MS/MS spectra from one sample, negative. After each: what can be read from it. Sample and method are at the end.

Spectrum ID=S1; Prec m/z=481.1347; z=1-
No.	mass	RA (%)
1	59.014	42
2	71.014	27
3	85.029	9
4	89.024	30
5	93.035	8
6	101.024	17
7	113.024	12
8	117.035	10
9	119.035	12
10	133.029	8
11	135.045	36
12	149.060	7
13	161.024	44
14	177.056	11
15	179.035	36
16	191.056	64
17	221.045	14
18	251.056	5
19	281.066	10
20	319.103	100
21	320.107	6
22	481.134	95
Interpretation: The ion is C22H25O12-. Class: Cinnamic acids and derivatives. Confidence 1.00. CE 27.5.

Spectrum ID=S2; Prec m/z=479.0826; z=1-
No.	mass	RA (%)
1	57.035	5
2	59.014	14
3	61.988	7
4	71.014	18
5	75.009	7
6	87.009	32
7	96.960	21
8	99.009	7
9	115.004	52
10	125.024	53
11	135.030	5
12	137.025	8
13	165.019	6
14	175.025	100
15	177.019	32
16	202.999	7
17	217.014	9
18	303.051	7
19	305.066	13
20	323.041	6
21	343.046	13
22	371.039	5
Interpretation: Fragments: 175.025 C6H7O6-, 125.024 C6H5O3-, 115.004 C4H3O4-. Ion C21H19O13-, likely [M-H]- of C21H20O13; structure open. Confidence 0.96. CE 27.5.

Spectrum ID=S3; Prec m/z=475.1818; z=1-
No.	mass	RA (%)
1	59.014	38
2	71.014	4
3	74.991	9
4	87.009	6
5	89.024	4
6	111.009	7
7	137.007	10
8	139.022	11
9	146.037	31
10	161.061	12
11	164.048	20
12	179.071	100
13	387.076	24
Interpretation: The ion is C21H31O12-. Confidence 0.98. CE 27.5.
Candidates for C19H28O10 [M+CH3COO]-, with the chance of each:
  COc1cc(C=CCO)ccc1OC(CO)COC1OC(CO)C(O)C(O)C1O: 0.23
  COc1cc(C=CCOC(CO)COC2OC(CO)C(O)C(O)C2O)ccc1O: 0.04
  other: 0.73

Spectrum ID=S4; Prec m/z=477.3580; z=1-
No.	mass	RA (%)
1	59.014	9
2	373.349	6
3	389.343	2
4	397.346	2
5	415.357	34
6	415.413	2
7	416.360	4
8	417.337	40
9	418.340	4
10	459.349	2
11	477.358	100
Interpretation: Fragments: 417.337 C27H45O3-, 415.357 C28H47O2-. The ion is C29H49O5-. Confidence 0.90. CE 27.5.

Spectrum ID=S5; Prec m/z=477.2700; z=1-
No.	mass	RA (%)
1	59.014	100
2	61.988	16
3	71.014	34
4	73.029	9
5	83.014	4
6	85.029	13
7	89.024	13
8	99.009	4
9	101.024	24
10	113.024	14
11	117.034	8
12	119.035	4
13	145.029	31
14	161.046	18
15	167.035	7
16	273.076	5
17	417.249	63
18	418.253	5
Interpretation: Fragments: 417.249 C21H37O8-, 161.046 C6H9O5-, 113.024 C5H5O3-, 101.024 C4H5O3-, 71.014 C3H3O2-, 59.014 C2H3O2-. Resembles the [M+CH3COO]- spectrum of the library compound (CC(O)C=CC1C(C)C(OC2OC(CO)C(O)C(O)C2O)C(O)CC1(C)C, m/z 449.2392); the precursor differs by +C2H4. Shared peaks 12, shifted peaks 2. Ion C23H41O10-, neutral C21H38O8. The scaffold is a hypothesis. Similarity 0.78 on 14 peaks. CE 27.5.

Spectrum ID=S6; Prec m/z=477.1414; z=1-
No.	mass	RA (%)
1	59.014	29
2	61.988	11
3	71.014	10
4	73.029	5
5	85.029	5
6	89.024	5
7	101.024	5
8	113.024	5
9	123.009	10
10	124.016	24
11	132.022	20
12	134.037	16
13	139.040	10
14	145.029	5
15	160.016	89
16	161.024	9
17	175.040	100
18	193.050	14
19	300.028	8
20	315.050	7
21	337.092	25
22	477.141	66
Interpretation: The ion is C23H25O11-. Class: Organooxygen compounds. Confidence 0.99. CE 27.5.

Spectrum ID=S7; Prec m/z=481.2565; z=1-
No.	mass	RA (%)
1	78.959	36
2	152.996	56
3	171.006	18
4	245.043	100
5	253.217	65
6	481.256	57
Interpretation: Fragments: 253.217 C16H29O2-, 245.043 C6H14O8P-, 171.006 C3H8O6P-, 152.996 C3H6O5P-, 78.959 O3P-. Fragments are those of a lysophosphatidylglycerol. Mass fits LPG 16:1, C22H43O9P, as [M-H]-. CE 27.5.

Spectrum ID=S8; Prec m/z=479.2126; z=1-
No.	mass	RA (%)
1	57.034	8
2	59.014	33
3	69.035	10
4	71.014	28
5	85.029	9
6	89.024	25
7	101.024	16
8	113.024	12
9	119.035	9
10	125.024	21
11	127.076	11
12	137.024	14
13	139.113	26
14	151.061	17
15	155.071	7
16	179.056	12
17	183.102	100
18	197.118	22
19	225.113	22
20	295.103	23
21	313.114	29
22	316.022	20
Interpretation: Ion C21H35O12-, likely [M-H]- of C21H36O12; structure open. Confidence 0.94. CE 27.5.

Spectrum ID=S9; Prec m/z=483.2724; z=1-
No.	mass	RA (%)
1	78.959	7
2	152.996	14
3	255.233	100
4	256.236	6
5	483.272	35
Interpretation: Level 3: LPG 16:0 | C22H45O9P | [M-H]-. CE 27.5.

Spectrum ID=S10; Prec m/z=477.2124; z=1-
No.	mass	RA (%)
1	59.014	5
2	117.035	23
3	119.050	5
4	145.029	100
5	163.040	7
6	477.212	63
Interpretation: Ion C25H33O9-, likely [M-H]- of C25H34O9; structure open. Confidence 0.98. CE 27.5.

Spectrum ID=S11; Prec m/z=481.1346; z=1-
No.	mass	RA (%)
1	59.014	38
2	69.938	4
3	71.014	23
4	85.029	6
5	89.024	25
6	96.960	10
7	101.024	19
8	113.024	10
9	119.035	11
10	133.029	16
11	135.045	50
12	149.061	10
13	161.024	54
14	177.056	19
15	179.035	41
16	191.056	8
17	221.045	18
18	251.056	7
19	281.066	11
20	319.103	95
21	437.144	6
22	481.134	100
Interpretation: Peaks explained: 319.103 C13H19O9-, 179.035 C9H7O4-, 161.024 C9H5O3-, 135.045 C8H7O2-. The ion is C22H25O12-. Class: Cinnamic acids and derivatives. Confidence 1.00. CE 27.5.

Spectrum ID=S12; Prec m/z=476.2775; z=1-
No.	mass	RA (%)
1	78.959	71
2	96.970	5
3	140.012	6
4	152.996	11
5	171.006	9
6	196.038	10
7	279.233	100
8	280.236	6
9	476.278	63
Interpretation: Assigned ions: 279.233 C18H31O2-, 196.038 C5H11NO5P-, 171.006 C3H8O6P-, 152.996 C3H6O5P-, 140.012 C2H7NO4P-, 78.959 O3P-. [M-H]- of LPE 18:2, C23H44NO7P (rule-based lipid annotation). The chain is known only by its carbons and double bonds. CE 27.5.

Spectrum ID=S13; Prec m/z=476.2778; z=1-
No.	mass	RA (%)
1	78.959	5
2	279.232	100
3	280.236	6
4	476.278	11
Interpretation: lysophosphatidylethanolamine; LPE 18:2; C23H44NO7P; [M-H]-. Double-bond position and branching are not determined. CE 27.5.

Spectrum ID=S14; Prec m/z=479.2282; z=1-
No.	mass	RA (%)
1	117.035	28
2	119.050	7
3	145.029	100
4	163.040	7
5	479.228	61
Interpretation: Assigned ions: 145.029 C9H5O2-, 117.035 C8H5O-. Ion C25H35O9-, likely [M-H]- of C25H36O9; structure open. Confidence 0.85. CE 27.5.

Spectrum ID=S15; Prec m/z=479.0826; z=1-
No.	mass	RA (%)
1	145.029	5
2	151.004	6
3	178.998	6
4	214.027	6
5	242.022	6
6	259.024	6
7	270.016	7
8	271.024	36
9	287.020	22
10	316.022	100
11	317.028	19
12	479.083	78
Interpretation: Neutral formula C21H20O13 ([M-H]-); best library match Myricetin-3-O-galactoside, SMILES O=c1c(OC2OC(CO)C(O)C(O)C2O)c(-c2cc(O)c(O)c(O)c2)oc2cc(O)cc(O)c12. A positional isomer or stereoisomer could give the same spectrum. Class: Phenylpropanoids and polyketides / Flavonoids. CE 27.5.

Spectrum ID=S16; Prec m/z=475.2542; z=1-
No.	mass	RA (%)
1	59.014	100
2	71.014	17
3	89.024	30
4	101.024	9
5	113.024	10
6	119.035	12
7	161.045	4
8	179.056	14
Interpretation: Assigned ions: 89.024 C3H5O3-, 71.014 C3H3O2-, 59.014 C2H3O2-. The ion is C23H39O10-. Confidence 0.99. CE 27.5.

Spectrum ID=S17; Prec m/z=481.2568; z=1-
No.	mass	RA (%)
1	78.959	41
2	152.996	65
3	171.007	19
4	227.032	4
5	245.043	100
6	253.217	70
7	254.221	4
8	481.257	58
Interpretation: Level 3: LPG 16:1 | C22H43O9P | [M-H]-. CE 27.5.

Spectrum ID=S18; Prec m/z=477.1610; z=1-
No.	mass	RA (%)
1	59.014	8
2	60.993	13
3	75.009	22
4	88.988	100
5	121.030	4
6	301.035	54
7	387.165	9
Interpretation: The ion is C20H29O13-. Confidence 0.92. CE 27.5.

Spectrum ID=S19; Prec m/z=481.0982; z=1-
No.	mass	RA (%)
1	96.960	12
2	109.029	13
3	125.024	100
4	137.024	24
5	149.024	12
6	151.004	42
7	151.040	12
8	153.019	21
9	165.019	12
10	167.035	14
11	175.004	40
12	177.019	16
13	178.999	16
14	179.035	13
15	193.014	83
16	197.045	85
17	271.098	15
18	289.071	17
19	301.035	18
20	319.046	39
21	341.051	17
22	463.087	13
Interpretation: Peaks explained: 197.045 C9H9O5-, 193.014 C9H5O5-, 125.024 C6H5O3-. The ion is C21H21O13-. Class: Flavonoids. Confidence 1.00. CE 27.5.

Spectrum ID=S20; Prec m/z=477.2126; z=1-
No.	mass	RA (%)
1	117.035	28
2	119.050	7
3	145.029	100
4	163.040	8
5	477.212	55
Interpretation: Ion C25H33O9-, likely [M-H]- of C25H34O9; structure open. Confidence 0.98. CE 27.5.

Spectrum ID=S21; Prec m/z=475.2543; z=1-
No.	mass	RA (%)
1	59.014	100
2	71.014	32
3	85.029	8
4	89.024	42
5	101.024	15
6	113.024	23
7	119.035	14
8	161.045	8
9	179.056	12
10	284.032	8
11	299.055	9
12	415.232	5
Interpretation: The ion is C23H39O10-. Confidence 0.99. CE 27.5.

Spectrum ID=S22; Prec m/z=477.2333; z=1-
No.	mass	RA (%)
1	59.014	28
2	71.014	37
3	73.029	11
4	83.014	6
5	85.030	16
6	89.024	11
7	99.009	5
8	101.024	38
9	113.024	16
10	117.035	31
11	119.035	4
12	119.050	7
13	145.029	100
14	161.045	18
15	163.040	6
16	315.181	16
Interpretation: Assigned ions: 161.045 C6H9O5-, 145.029 C9H5O2-, 117.035 C8H5O-, 101.024 C4H5O3-, 71.014 C3H3O2-, 59.014 C2H3O2-. Ion C22H37O11-, likely [M-H]- of C22H38O11; structure open. Class: Prenol lipids. Confidence 0.90. CE 27.5.

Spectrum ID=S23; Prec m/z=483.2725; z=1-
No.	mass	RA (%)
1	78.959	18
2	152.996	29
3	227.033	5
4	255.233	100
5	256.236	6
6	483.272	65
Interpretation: Lipid: LPG 16:0 (C22H45O9P, [M-H]-). Branching and the place of the chain on the backbone are not determined. CE 27.5.

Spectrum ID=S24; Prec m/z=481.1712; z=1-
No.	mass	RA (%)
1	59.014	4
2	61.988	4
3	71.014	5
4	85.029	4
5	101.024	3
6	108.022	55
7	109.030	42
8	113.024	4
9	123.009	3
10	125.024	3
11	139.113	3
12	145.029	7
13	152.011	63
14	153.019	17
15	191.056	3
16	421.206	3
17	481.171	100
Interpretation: Main product ions: 153.019 C7H5O4-, 145.029 C9H5O2-, 109.030 C6H5O2-. Ion C23H29O11-, likely [M-H]- of C23H30O11; structure open. Class: Saccharolipids. Confidence 0.99. CE 27.5.
Candidates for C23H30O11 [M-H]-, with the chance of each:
  CC(C)(O)C1CC=C(C(=O)OCC2OC(Oc3ccc(O)c(C(=O)O)c3)C(O)C(O)C2O)CC1 (in silico): 0.15
  other: 0.85

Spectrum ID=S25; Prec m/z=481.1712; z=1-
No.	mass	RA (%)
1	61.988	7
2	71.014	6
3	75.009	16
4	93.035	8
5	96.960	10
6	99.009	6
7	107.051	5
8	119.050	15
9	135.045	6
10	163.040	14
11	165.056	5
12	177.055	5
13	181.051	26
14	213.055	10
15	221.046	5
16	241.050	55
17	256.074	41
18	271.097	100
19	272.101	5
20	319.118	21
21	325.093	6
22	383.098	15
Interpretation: Ion C23H29O11-, likely [M-H]- of C23H30O11; structure open. Class: Stilbenes. Confidence 0.86. CE 27.5.
Candidates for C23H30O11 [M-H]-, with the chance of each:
  COc1cc(C(CO)C(O)c2ccc(OC3OC(CO)C(O)C(O)C3O)c(OC)c2)ccc1O: 0.19
  COc1cc(C(O)C(CO)c2ccc(OC3OC(CO)C(O)C(O)C3O)c(OC)c2)ccc1O (in silico): 0.07
  other: 0.74

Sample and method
Study organism: Salix chienii
Instrument: Q Exactive
Data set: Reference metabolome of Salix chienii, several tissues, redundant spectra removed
